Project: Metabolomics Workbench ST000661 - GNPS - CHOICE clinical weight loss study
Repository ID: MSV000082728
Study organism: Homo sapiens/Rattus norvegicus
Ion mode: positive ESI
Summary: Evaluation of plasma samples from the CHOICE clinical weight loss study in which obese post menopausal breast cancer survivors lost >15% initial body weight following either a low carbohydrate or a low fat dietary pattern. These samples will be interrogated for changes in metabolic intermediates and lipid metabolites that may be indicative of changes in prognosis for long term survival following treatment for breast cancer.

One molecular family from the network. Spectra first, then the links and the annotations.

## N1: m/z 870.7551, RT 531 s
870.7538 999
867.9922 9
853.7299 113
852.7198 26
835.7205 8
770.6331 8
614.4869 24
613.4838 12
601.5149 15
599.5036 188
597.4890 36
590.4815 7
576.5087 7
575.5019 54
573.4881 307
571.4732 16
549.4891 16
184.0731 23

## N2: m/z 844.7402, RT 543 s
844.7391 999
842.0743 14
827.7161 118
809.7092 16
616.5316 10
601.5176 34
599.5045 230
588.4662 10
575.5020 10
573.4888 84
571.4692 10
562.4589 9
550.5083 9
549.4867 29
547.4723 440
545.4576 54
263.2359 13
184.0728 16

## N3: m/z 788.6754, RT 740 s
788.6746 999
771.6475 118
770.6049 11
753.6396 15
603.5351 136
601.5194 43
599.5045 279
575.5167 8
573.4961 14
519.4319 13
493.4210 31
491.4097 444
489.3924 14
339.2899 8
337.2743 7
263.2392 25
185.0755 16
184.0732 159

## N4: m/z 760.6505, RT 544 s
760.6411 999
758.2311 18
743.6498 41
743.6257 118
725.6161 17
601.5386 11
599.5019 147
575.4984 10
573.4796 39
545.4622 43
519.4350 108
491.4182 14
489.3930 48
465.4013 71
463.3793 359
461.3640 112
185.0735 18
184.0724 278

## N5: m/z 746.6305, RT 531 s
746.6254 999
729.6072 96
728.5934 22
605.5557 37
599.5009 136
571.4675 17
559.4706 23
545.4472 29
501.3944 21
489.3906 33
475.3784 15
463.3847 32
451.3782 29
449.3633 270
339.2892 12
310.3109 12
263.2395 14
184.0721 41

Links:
N2 to N1: +26.0149, +C2H2
N3 to N2: +56.0648, +C4H8
N4 to N2: +84.0898, +C6H12
N5 to N3: +42.0449, +C3H6

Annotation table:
N1: Lipid: TG 52:5 (C55H96O6, [M+NH4]+). Sum composition; the individual chains are not resolved.
N2: Lipid: TG 50:4 (C53H94O6, [M+NH4]+).
N3: Lipid: TG 46:4 (C49H86O6, [M+NH4]+).
N4: triacylglycerol; TG 44:4; C47H82O6; [M+NH4]+. Sum composition; the individual chains are not resolved.
N5: Level 3: TG 43:4 | C46H80O6 | [M+NH4]+.
